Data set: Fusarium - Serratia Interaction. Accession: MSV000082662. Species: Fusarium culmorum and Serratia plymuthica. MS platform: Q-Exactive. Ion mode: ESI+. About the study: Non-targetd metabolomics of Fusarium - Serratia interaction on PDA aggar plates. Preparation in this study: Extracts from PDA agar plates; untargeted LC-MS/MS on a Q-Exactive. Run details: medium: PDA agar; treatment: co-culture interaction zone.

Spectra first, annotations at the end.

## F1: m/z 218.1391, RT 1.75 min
82.066 / 1
84.044 / 2
84.081 / 1
86.060 / 2
87.068 / 2
88.076 / 2
96.081 / 2
98.060 / 4 = C5H8NO+
99.044 / 2
100.076 / 11 = C5H10NO+
102.092 / 1
112.112 / 1
113.060 / 2
114.092 / 2
123.044 / 1
126.055 / 1
126.091 / 43 = C7H12NO+ loss of C3H8O3
128.070 / 4 = C6H10NO2+ loss of C4H10O2
128.107 / 25 = C7H14NO+ loss of C3H6O3
130.050 / 5 = C5H8NO3+ loss of C5H12O
131.070 / 4
144.102 / 4 = C7H14NO2+ loss of C3H6O2
146.081 / 6 = C6H12NO3+ loss of C4H8O
154.086 / 6 = C8H12NO2+ loss of C2H8O2
158.082 / 1
158.118 / 4 = C8H16NO2+ loss of C2H4O2
165.055 / 2
172.061 / 1
172.098 / 7 = C8H14NO3+ loss of C2H6O
172.133 / 100 = C9H18NO2+ loss of CH2O2
176.092 / 2
194.944 / 1
194.983 / 1
200.092 / 4
200.129 / 1
218.139 / 32 = C10H20NO4+ precursor
## F2: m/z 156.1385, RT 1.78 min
82.065 / 10 = C5H8N+ loss of C4H10O
84.081 / 1
85.089 / 2
86.097 / 7 = C5H12N+ loss of C4H6O
88.076 / 1 = C4H10NO+ loss of C5H8
93.070 / 1
96.045 / 1
96.081 / 5 = C6H10N+ loss of C3H8O
97.065 / 1
98.097 / 1
100.076 / 33 = C5H10NO+ loss of C4H8
109.101 / 1
111.044 / 1
114.055 / 1
114.091 / 7 = C6H12NO+ loss of C3H6
121.101 / 1
128.144 / 5 = C8H18N+ loss of CO
136.112 / 1
138.128 / 7 = C9H16N+ loss of H2O
156.139 / 100 = C9H18NO+ precursor
## F3: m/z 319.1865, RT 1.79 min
81.034 / 3
82.065 / 3
85.029 / 2
85.076 / 6 = C4H9N2+
88.076 / 2
96.081 / 9 = C6H10N+
97.076 / 4 = C5H9N2+
98.060 / 2
98.097 / 5 = C6H12N+
112.076 / 46 = C6H10NO+
114.091 / 7 = C6H12NO+
122.096 / 8 = C8H12N+
123.081 / 2
124.076 / 5 = C7H10NO+
137.107 / 4
139.123 / 10 = C8H15N2+
140.107 / 100 = C8H14NO+
150.092 / 2
151.076 / 3
154.086 / 13 = C8H12NO2+
157.134 / 19 = C8H17N2O+
162.076 / 7 = C6H12NO4+
172.097 / 27 = C8H14NO3+
181.086 / 2
181.134 / 3
188.092 / 10 = C8H14NO4+
190.107 / 37 = C8H16NO4+
198.113 / 3
199.096 / 8 = C10H15O4+
214.107 / 16 = C10H16NO4+
216.123 / 5 = C10H18NO4+
229.118 / 2
230.126 / 5
283.165 / 91 = C14H23N2O4+ loss of 2 H2O
301.175 / 89 = C14H25N2O5+ loss of H2O
319.186 / 82 = C14H27N2O6+ precursor
## F4: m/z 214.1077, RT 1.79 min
81.034 / 10 = C5H5O+
82.065 / 3
85.029 / 3
86.060 / 4 = C4H8NO+
88.076 / 11 = C4H10NO+
94.065 / 1
95.049 / 3
98.060 / 8 = C5H8NO+
99.044 / 44 = C5H7O2+
109.028 / 4
110.060 / 6 = C6H8NO+
112.076 / 6 = C6H10NO+
117.055 / 100 = C5H9O3+ loss of C5H7NO
122.060 / 3
124.076 / 10 = C7H10NO+ loss of C3H6O3
126.054 / 1
130.087 / 2
136.076 / 3
138.091 / 2
141.001 / 12
143.058 / 4
144.065 / 2
150.055 / 2
150.092 / 9 = C9H12NO+ loss of CH2O2 + H2O
152.070 / 2
154.086 / 3
156.066 / 3
158.027 / 7
166.086 / 1
168.102 / 11 = C9H14NO2+ loss of CH2O2
168.138 / 6
172.097 / 2
178.087 / 6 = C10H12NO2+ loss of 2 H2O
196.097 / 18 = C10H14NO3+ loss of H2O
196.115 / 3
214.107 / 72 = C10H16NO4+ precursor
## F5: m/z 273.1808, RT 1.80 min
84.081 / 9 = C5H10N+
86.097 / 18 = C5H12N+
110.060 / 2 = C6H8NO+
111.043 / 2
112.075 / 1
112.112 / 1
126.091 / 3 = C7H12NO+
128.071 / 4 = C6H10NO2+
128.107 / 16 = C7H14NO+
140.071 / 6 = C7H10NO2+
145.134 / 9 = C7H17N2O+
178.123 / 5 = C11H16NO+ loss of C2H9NO3
183.085 / 1
184.084 / 2
185.042 / 8
195.076 / 2
195.150 / 4 = C11H19N2O+ loss of C2H6O3
196.133 / 19 = C11H18NO2+ loss of C2H7NO2
211.181 / 1
213.160 / 16 = C11H21N2O2+ loss of C2H4O2
213.180 / 1
214.144 / 3 = C11H20NO3+ loss of C2H5NO
227.175 / 4 = C12H23N2O2+ loss of CH2O2
237.160 / 3 = C13H21N2O2+ loss of 2 H2O
241.117 / 1
255.083 / 5
255.135 / 1
255.170 / 32 = C13H23N2O3+ loss of H2O
273.181 / 100 = C13H25N2O4+ precursor
## F6: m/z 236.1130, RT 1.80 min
86.096 / 6
97.028 / 22 = C5H5O2+
99.044 / 2
111.044 / 29 = C6H7O2+
117.055 / 2
128.107 / 6
141.054 / 20 = C7H9O3+ loss of C2H9NO3
142.122 / 2
144.102 / 1
158.118 / 11 = C8H16NO2+ loss of CH2O4
159.065 / 100 = C7H11O4+ loss of C2H7NO2
170.956 / 1
188.129 / 2
190.088 / 1
200.128 / 1
204.123 / 6
218.093 / 2
218.138 / 6
## F7: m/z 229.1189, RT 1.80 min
84.960 / 1
94.065 / 1
98.984 / 1
109.076 / 5 = C6H9N2+
111.092 / 1
122.084 / 4
123.091 / 7 = C7H11N2+
125.023 / 1
135.092 / 5 = C8H11N2+ loss of C2H6O4
137.071 / 2
137.107 / 1
138.079 / 3
139.087 / 9 = C7H11N2O+ loss of C3H6O3
140.070 / 1
147.092 / 3 = C9H11N2+ loss of CH6O4
149.071 / 6 = C8H9N2O+ loss of C2H8O3
151.087 / 41 = C8H11N2O+ loss of C2H6O3
151.123 / 1
155.082 / 5 = C7H11N2O2+ loss of C3H6O2
163.087 / 2 = C9H11N2O+ loss of CH6O3
165.102 / 7 = C9H13N2O+ loss of CH2O2 + H2O
169.097 / 2 = C8H13N2O2+ loss of C2H4O2
175.087 / 3 = C10H11N2O+ loss of 3 H2O
179.081 / 6 = C9H11N2O2+ loss of CH6O2
181.097 / 2 = C9H13N2O2+ loss of CH4O2
181.134 / 1
182.997 / 1
183.077 / 1
183.112 / 1
193.097 / 24 = C10H13N2O2+ loss of 2 H2O
197.092 / 51 = C9H13N2O3+ loss of CH4O
201.007 / 2
211.059 / 1
211.108 / 18 = C10H15N2O3+ loss of H2O
211.144 / 1
229.119 / 100 = C10H17N2O4+ precursor
## F8: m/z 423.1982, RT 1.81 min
81.034 / 4 = C5H5O+
84.044 / 2
85.029 / 1
86.097 / 22 = C5H12N+
96.044 / 8 = C5H6NO+
97.028 / 2
127.039 / 1
128.107 / 2
130.050 / 2
138.055 / 1
148.061 / 7 = C5H10NO4+
164.107 / 27 = C10H14NO+
168.103 / 1
178.123 / 2
194.117 / 6 = C11H16NO2+
196.133 / 9 = C11H18NO2+
212.128 / 6 = C11H18NO3+
216.087 / 4 = C9H14NO5+
223.207 / 1
226.071 / 11 = C10H12NO5+
230.139 / 20 = C11H20NO4+
261.119 / 1
261.144 / 9 = C11H21N2O5+
271.129 / 2
274.093 / 2
294.057 / 1
297.966 / 1
321.146 / 4 = C16H21N2O5+
333.143 / 1
339.155 / 100 = C16H23N2O6+ loss of CH8O4
341.171 / 1
351.155 / 6 = C17H23N2O6+ loss of H8O4
369.166 / 15 = C17H25N2O7+ loss of 3 H2O
387.176 / 42 = C17H27N2O8+ loss of 2 H2O
405.187 / 16 = C17H29N2O9+ loss of H2O
423.194 / 2 = C17H31N2O10+ precursor
## F9: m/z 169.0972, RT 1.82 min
81.070 / 1
82.037 / 1
86.955 / 1
95.061 / 1
95.086 / 1
97.040 / 15 = C4H5N2O+ loss of C4H8O
99.028 / 1
109.076 / 31 = C6H9N2+ loss of C2H4O2
123.044 / 1
123.055 / 1
123.091 / 3 = C7H11N2+ loss of CH2O2
124.075 / 1
128.019 / 1
137.071 / 3 = C7H9N2O+ loss of CH4O
141.066 / 1
151.050 / 1
151.087 / 53 = C8H11N2O+ loss of H2O
152.071 / 1
169.097 / 100 = C8H13N2O2+ precursor
## F10: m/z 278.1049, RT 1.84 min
75.027 / 1
87.026 / 5 = C4H7S+
104.053 / 10 = C4H10NS+
111.044 / 3
113.060 / 1
127.063 / 11
128.071 / 5 = C6H10NO2+
133.032 / 59 = C5H9O2S+
138.092 / 5 = C8H12NO+
140.071 / 4
145.074 / 7
148.075 / 1
150.058 / 12 = C5H12NO2S+
166.086 / 27 = C9H12NO2+
184.097 / 58 = C9H14NO3+ loss of C2H6O2S
186.076 / 4
186.093 / 1
212.092 / 10 = C10H14NO4+ loss of CH6OS
214.090 / 6 = C10H16NO2S+ loss of CH2O2 + H2O
232.100 / 100 = C10H18NO3S+ loss of CH2O2
260.095 / 11 = C11H18NO4S+ loss of H2O
278.105 / 70 = C11H20NO5S+ precursor
## F11: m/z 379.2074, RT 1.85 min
81.034 / 1
85.029 / 1
97.028 / 1
99.044 / 1
114.091 / 2
118.086 / 3
127.039 / 2
136.113 / 1
150.091 / 29 = C9H12NO+
154.086 / 3
164.107 / 4
180.102 / 8 = C10H14NO2+
182.118 / 17 = C10H16NO2+
186.112 / 1
196.097 / 13 = C10H14NO3+
198.113 / 12 = C10H16NO3+
201.135 / 2
216.123 / 22 = C10H18NO4+
217.155 / 15 = C10H21N2O3+
226.107 / 1
244.118 / 2
249.160 / 9 = C14H21N2O2+
262.129 / 1
277.154 / 4
279.169 / 2
295.165 / 100 = C15H23N2O4+ loss of CH8O4
297.180 / 4 = C15H25N2O4+ loss of CH6O4
307.166 / 4 = C16H23N2O4+ loss of H8O4
325.176 / 21 = C16H25N2O5+ loss of 3 H2O
343.187 / 45 = C16H27N2O6+ loss of 2 H2O
361.197 / 18 = C16H29N2O7+ loss of H2O
379.208 / 3 = C16H31N2O8+ precursor
## F12: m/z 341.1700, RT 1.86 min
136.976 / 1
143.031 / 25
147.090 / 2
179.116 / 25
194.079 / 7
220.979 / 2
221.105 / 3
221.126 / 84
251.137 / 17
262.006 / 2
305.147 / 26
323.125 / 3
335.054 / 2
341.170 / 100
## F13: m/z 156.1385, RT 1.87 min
82.065 / 11 = C5H8N+ loss of C4H10O
84.081 / 1
85.089 / 1
86.097 / 7 = C5H12N+ loss of C4H6O
88.076 / 2 = C4H10NO+ loss of C5H8
96.044 / 1
96.081 / 6 = C6H10N+ loss of C3H8O
97.065 / 1
100.076 / 33 = C5H10NO+ loss of C4H8
109.101 / 1
114.055 / 2
114.091 / 8 = C6H12NO+ loss of C3H6
121.101 / 1
128.143 / 5 = C8H18N+ loss of CO
136.112 / 1
138.128 / 8 = C9H16N+ loss of H2O
156.139 / 100 = C9H18NO+ precursor
## F14: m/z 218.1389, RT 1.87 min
82.065 / 1
84.081 / 1 = C5H10N+
86.060 / 2
87.068 / 4
88.076 / 3
96.081 / 2
98.060 / 3
100.076 / 9 = C5H10NO+
108.081 / 2
114.091 / 2 = C6H12NO+
126.055 / 1
126.091 / 48 = C7H12NO+ loss of C3H8O3
128.071 / 4 = C6H10NO2+ loss of C4H10O2
128.107 / 23
131.071 / 2
144.102 / 3
146.081 / 6
154.086 / 6
158.081 / 2 = C7H12NO3+ loss of C3H8O
158.117 / 3
172.098 / 8 = C8H14NO3+ loss of C2H6O
172.133 / 100 = C9H18NO2+ loss of CH2O2
200.091 / 2
218.139 / 33 = C10H20NO4+ precursor
## F15: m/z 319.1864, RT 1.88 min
81.034 / 2
82.065 / 2
85.076 / 6 = C4H9N2+
96.081 / 9 = C6H10N+
97.076 / 5 = C5H9N2+
98.060 / 2
98.096 / 5 = C6H12N+
110.060 / 2
112.076 / 46 = C6H10NO+
114.091 / 6 = C6H12NO+
122.096 / 8 = C8H12N+
123.080 / 2
124.076 / 5 = C7H10NO+
137.107 / 3
139.123 / 9 = C8H15N2+
140.107 / 100 = C8H14NO+
144.065 / 2
151.076 / 3
154.086 / 13 = C8H12NO2+
157.134 / 16 = C8H17N2O+
162.076 / 7 = C6H12NO4+
172.097 / 27 = C8H14NO3+
181.086 / 2
181.134 / 2
188.092 / 8 = C8H14NO4+
190.107 / 40 = C8H16NO4+
196.096 / 2
198.112 / 3
199.096 / 7 = C10H15O4+
214.107 / 17 = C10H16NO4+
216.123 / 5 = C10H18NO4+
230.126 / 5
232.118 / 2
283.165 / 78 = C14H23N2O4+ loss of 2 H2O
301.175 / 86 = C14H25N2O5+ loss of H2O
319.186 / 71 = C14H27N2O6+ precursor
## F16: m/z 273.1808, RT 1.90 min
84.081 / 10 = C5H10N+
86.097 / 18 = C5H12N+
110.060 / 2 = C6H8NO+
111.044 / 2 = C6H7O2+
126.092 / 2 = C7H12NO+
128.071 / 3 = C6H10NO2+
128.107 / 17 = C7H14NO+
140.071 / 5 = C7H10NO2+
145.134 / 9 = C7H17N2O+
146.081 / 1
152.143 / 1
178.123 / 6 = C11H16NO+ loss of C2H9NO3
184.084 / 2
185.042 / 5
195.077 / 2
195.149 / 3 = C11H19N2O+ loss of C2H6O3
196.133 / 18 = C11H18NO2+ loss of C2H7NO2
211.181 / 2 = C12H23N2O+ loss of CH2O3
213.160 / 12 = C11H21N2O2+ loss of C2H4O2
214.144 / 3 = C11H20NO3+ loss of C2H5NO
227.175 / 3 = C12H23N2O2+ loss of CH2O2
237.160 / 2 = C13H21N2O2+ loss of 2 H2O
255.083 / 3
255.135 / 1
255.170 / 32 = C13H23N2O3+ loss of H2O
273.181 / 100 = C13H25N2O4+ precursor
## F17: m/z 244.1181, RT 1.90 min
84.081 / 3 = C5H10N+
97.029 / 6 = C5H5O2+
99.044 / 1
100.076 / 22 = C5H10NO+
109.028 / 2
110.060 / 1
112.076 / 17 = C6H10NO+
124.076 / 4 = C7H10NO+
127.039 / 1
136.076 / 3
152.071 / 1
152.107 / 1
162.092 / 1
164.071 / 5 = C9H10NO2+ loss of C2H8O3
178.087 / 1
180.102 / 1
190.086 / 1
196.097 / 11 = C10H14NO3+ loss of CH4O2
198.149 / 1
208.097 / 71 = C11H14NO3+ loss of 2 H2O
226.108 / 24 = C11H16NO4+ loss of H2O
244.118 / 100 = C11H18NO5+ precursor
## F18: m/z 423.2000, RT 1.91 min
81.034 / 2
86.097 / 21 = C5H12N+
96.045 / 9 = C5H6NO+
100.026 / 2
112.039 / 2
115.985 / 2
130.050 / 2
148.061 / 6 = C5H10NO4+
164.107 / 26 = C10H14NO+
178.123 / 3
194.118 / 3
196.133 / 6 = C11H18NO2+
210.112 / 2
212.128 / 8 = C11H18NO3+
216.087 / 2
226.071 / 10 = C10H12NO5+
230.138 / 20 = C11H20NO4+
248.148 / 2
261.120 / 4
261.145 / 9 = C11H21N2O5+
293.150 / 2
321.143 / 3
339.156 / 100 = C16H23N2O6+ loss of CH8O4
351.156 / 4
369.166 / 18 = C17H25N2O7+ loss of 3 H2O
377.053 / 2
387.176 / 36 = C17H27N2O8+ loss of 2 H2O
405.187 / 11 = C17H29N2O9+ loss of H2O

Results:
F1 (218.1391): The ion is C10H20NO4+. Class: Carboxylic acids and derivatives.
F2 (156.1385): The ion is C9H18NO+. Possibly formed in the source.
F3 (319.1865): Likely formula C14H26N2O6 ([M+H]+, ion C14H27N2O6+).
F4 (214.1077): The ion is C10H16NO4+.
F5 (273.1808): Likely formula C13H24N2O4 ([M+H]+, ion C13H25N2O4+). (p = 0.98).
Ranked candidates for C13H24N2O4 [M+H]+: CC(=O)NCCCCCNC(=O)CCCCC(=O)O (in silico) (19%); something else (81%)
F6 (236.1130): Likely formula C9H14O6 ([M+NH4]+, ion C9H18NO6+). Class: Carboxylic acids and derivatives. (p = 0.97).
Ranked candidates for C9H14O6 [M+NH4]+: triacetin, CC(=O)OCC(COC(C)=O)OC(C)=O (38%); CC(=O)OCC1OCOC2COCOC21 (4%); [2-(acetyloxymethyl)-1,3-dioxolan-2-yl]methyl acetate, CC(=O)OCC1(COC(C)=O)OCCO1 (4%); something else (54%)
F7 (229.1189): Ion formula probably C10H17N2O4+. (p = 0.63)
F8 (423.1982): Likely formula C17H30N2O10 ([M+H]+, ion C17H31N2O10+). Class: Carboxylic acids and derivatives. (p = 0.99).
Ranked candidates for C17H30N2O10 [M+H]+: CC(C)CC(NCC(=O)C(O)C(O)C(O)CO)C(=O)NC(CCC(=O)O)C(=O)O (in silico) (14%); N-Fructosyl isoleucylglutamate, CCC(C)C(NCC1(O)OCC(O)C(O)C1O)C(=O)NC(CCC(=O)O)C(=O)O (5%); CCC(C)C(NCC(=O)C(O)C(O)C(O)CO)C(=O)NC(CCC(=O)O)C(=O)O (in silico) (3%); something else (78%)
F9 (169.0972): Likely formula C8H12N2O2 ([M+H]+, ion C8H13N2O2+). Class: Azoles. (p = 0.97)
F10 (278.1049): Likely formula C11H19NO5S ([M+H]+, ion C11H20NO5S+). Class: Carboxylic acids and derivatives.
F11 (379.2074): Likely formula C16H30N2O8 ([M+H]+, ion C16H31N2O8+). Class: Carboxylic acids and derivatives.
Ranked candidates for C16H30N2O8 [M+H]+: CC(C)C(NC(=O)C(NCC(=O)C(O)C(O)C(O)CO)C(C)C)C(=O)O (in silico) (15%); CC(C)C(NC(=O)C(NCC1(O)OCC(O)C(O)C1O)C(C)C)C(=O)O (in silico) (4%); something else (81%)
F12 (341.1700): Not annotated.
F13 (156.1385): The ion is C9H18NO+. Possibly formed in the source.
F14 (218.1389): Level 3: related to the [M+H]+ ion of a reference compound, O=C(O)C1CCCN1CC(O)C(O)CO, with +CH2 -O (-1.9793 Da). So [M+H]+ of C10H19NO4. The link is tentative.
F15 (319.1864): Likely formula C14H26N2O6 ([M+H]+, ion C14H27N2O6+). (p = 0.75)
F16 (273.1808): Likely formula C13H24N2O4 ([M+H]+, ion C13H25N2O4+).
Ranked candidates for C13H24N2O4 [M+H]+: CC(=O)NCCCCCNC(=O)CCCCC(=O)O (in silico) (19%); something else (81%)
F17 (244.1181): The ion is C11H18NO5+. Class: Organooxygen compounds.
F18 (423.2000): Likely formula C17H30N2O10 ([M+H]+, ion C17H31N2O10+). Class: Carboxylic acids and derivatives.
Ranked candidates for C17H30N2O10 [M+H]+: CC(C)CC(NCC(=O)C(O)C(O)C(O)CO)C(=O)NC(CCC(=O)O)C(=O)O (in silico) (14%); N-Fructosyl isoleucylglutamate, CCC(C)C(NCC1(O)OCC(O)C(O)C1O)C(=O)NC(CCC(=O)O)C(=O)O (5%); CCC(C)C(NCC(=O)C(O)C(O)C(O)CO)C(=O)NC(CCC(=O)O)C(=O)O (in silico) (3%); something else (78%)
